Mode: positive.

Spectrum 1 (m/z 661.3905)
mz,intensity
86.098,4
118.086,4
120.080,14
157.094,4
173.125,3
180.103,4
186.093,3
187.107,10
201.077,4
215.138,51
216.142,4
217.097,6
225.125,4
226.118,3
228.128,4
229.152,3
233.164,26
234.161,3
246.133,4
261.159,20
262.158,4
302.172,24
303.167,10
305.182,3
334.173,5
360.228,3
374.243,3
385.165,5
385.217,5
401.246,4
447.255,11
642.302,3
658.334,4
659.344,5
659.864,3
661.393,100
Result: Ion C33H53N6O8+, likely [M+H]+ of C33H52N6O8; structure open. Class: Polypeptides. Observed at 200 s.
Peak formulas, by exact mass: m/z 118.086 C5H12NO2+; m/z 120.080 C8H10N+; m/z 187.107 C8H15N2O3+; m/z 201.077 C10H9N4O+; m/z 215.138 C10H19N2O3+; m/z 217.097 C12H13N2O2+; m/z 226.118 C10H16N3O3+; m/z 233.164 C14H21N2O+; m/z 261.159 C15H21N2O2+; m/z 262.158 C19H20N+; m/z 360.228 C20H30N3O3+; m/z 374.243 C21H32N3O3+; m/z 385.165 C22H25O6+; m/z 385.217 C16H29N6O5+; m/z 447.255 C18H35N6O7+; m/z 661.393 C33H53N6O8+ precursor
Chance of each structure for C33H52N6O8 [M+H]+: CC(C)CC(NC(=O)C(N)Cc1ccccc1)C(=O)NC(C(=O)NC(CO)C(=O)N1CCCC1C(=O)NC(C(=O)O)C(C)C)C(C)C (in silico): 0.09; CCC(C)C(NC(=O)C(N)Cc1ccccc1)C(=O)NC(C(=O)NC(CO)C(=O)N1CCCC1C(=O)NC(C(=O)O)C(C)C)C(C)C (in silico): 0.05; none of these: 0.86

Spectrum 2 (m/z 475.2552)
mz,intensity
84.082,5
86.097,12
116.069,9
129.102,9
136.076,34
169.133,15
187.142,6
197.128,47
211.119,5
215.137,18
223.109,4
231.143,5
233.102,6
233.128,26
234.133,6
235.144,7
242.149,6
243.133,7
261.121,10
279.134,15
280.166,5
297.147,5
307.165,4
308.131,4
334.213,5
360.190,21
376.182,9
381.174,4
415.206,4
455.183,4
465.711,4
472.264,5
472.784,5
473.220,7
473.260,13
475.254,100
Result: Ion C24H35N4O6+, likely [M+H]+ of C24H34N4O6; structure open. Class: Polypeptides. Observed at 137 s.
Peak formulas, by exact mass: m/z 86.097 C5H12N+; m/z 129.102 C6H13N2O+; m/z 169.133 C9H17N2O+; m/z 197.128 C10H17N2O2+; m/z 215.137 C10H19N2O3+; m/z 233.128 C13H17N2O2+; m/z 235.144 C13H19N2O2+; m/z 242.149 C11H20N3O3+; m/z 243.133 C11H19N2O4+; m/z 261.121 C14H17N2O3+; m/z 279.134 C14H19N2O4+ loss of C10H16N2O2; m/z 297.147 C19H21O3+ loss of C5H14N4O3; m/z 307.165 C16H23N2O4+ loss of C8H12N2O2; m/z 360.190 C19H26N3O4+ loss of C5H9NO2; m/z 381.174 C17H25N4O6+ loss of C7H10; m/z 475.254 C24H35N4O6+ precursor
Chance of each structure for C24H34N4O6 [M+H]+: CC(C)C(N)C(=O)N1CCCC1C(=O)NC(Cc1ccc(O)cc1)C(=O)N1CCCC1C(=O)O (in silico): 0.15; none of these: 0.85

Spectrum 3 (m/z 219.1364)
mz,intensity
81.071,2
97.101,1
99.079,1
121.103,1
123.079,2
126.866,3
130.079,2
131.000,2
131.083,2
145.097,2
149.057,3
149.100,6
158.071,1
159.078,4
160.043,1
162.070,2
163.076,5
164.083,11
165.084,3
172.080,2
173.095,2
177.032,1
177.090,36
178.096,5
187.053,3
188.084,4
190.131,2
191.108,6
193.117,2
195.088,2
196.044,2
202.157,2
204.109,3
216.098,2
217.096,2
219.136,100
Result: Composition C14H19O2+; not identified further. Observed at 187 s.
Peak formulas, by exact mass: m/z 123.079 C8H11O+ loss of C6H8O; m/z 164.083 C10H12O2+•; m/z 173.095 C12H13O+ loss of C2H6O; m/z 177.090 C11H13O2+ loss of C3H6; m/z 219.136 C14H19O2+ precursor

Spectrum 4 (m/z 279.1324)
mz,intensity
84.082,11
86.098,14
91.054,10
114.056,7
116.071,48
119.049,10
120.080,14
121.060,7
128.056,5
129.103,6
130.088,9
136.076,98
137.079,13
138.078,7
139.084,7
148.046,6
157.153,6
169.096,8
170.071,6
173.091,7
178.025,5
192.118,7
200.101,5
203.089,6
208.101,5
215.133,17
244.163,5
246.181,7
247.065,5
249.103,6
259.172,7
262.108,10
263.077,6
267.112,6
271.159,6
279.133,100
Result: Ion C14H19N2O4+, likely [M+H]+ of C14H18N2O4; structure open. Observed at 105 s.
Peak formulas, by exact mass: m/z 91.054 C7H7+ loss of C7H12N2O4; m/z 119.049 C8H7O+ loss of C6H12N2O3; m/z 120.080 C8H10N+ loss of C6H9NO4; m/z 121.060 C3H9N2O3+ loss of C11H10O; m/z 136.076 C8H10NO+ loss of C6H9NO3; m/z 169.096 C8H13N2O2+ loss of C6H6O2; m/z 173.091 C7H13N2O3+ loss of C7H6O; m/z 262.108 C14H16NO4+ loss of NH3; m/z 279.133 C14H19N2O4+ precursor
Chance of each structure for C14H18N2O4 [M+H]+: tyrosyl-proline, NC(Cc1ccc(O)cc1)C(=O)N1CCCC1C(=O)O: 0.15; C=CCC(NC(=O)C(N)Cc1ccc(O)cc1)C(=O)O: 0.03; none of these: 0.82

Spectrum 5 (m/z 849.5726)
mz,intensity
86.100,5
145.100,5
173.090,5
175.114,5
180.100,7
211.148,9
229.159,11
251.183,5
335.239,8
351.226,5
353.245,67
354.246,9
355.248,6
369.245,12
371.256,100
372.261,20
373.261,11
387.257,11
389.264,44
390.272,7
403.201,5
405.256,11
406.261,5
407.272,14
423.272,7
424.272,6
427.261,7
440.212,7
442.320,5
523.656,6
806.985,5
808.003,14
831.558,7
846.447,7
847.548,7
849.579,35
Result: Composition C48H81O12+; not identified further. Class: Steroids and steroid derivatives. Observed at 250 s.
Peak formulas, by exact mass: m/z 145.100 C11H13+; m/z 211.148 C16H19+; m/z 229.159 C16H21O+; m/z 251.183 C12H27O5+; m/z 353.245 C24H33O2+; m/z 369.245 C17H37O8+; m/z 371.256 C24H35O3+; m/z 403.201 C30H27O+; m/z 405.256 C31H33+; m/z 407.272 C31H35+; m/z 423.272 C24H39O6+; m/z 427.261 C30H35O2+; m/z 831.558 C48H79O11+ loss of H2O; m/z 849.579 C48H81O12+ precursor

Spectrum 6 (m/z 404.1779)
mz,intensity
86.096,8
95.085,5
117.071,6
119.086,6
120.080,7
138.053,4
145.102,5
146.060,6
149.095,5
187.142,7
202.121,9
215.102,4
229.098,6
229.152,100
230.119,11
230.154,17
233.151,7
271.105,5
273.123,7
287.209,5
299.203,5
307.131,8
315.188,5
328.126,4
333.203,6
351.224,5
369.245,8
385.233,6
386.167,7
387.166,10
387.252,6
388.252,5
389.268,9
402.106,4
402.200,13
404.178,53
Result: Formula only (level 4): C21H23F2N3O3, [M+H]+. Observed at 206 s.
Peak formulas, by exact mass: m/z 86.096 C5H12N+; m/z 95.085 C7H11+; m/z 117.071 C6H10FO+; m/z 120.080 C8H10N+; m/z 145.102 C8H14FO+; m/z 149.095 C10H13O+; m/z 187.142 C9H19N2O2+; m/z 202.121 C13H16NO+; m/z 229.098 C10H14FN2O3+ loss of C11H10FN; m/z 229.152 C11H21N2O3+ loss of C10H3F2N; m/z 230.119 C11H17FNO3+ loss of C10H7FN2; m/z 271.105 C15H15N2O3+ loss of C6H9F2N; m/z 273.123 C15H17N2O3+ loss of C6H7F2N; m/z 307.131 C20H19O3+ loss of CH5F2N3; m/z 386.167 C21H22F2N3O2+ loss of H2O; m/z 404.178 C21H24F2N3O3+ precursor

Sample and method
Organism or sample type: Mus musculus
MS platform: maXis
Genotype: Iga knockout
Extract: ethanol-water (9:1)
Method: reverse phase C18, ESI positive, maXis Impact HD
Material: feces
Treatment: high-fat diet
Antibiotics: none
Time: 5 months
Health: FVB, NASH driven HCC, no IgA
Strain: FVB
Project: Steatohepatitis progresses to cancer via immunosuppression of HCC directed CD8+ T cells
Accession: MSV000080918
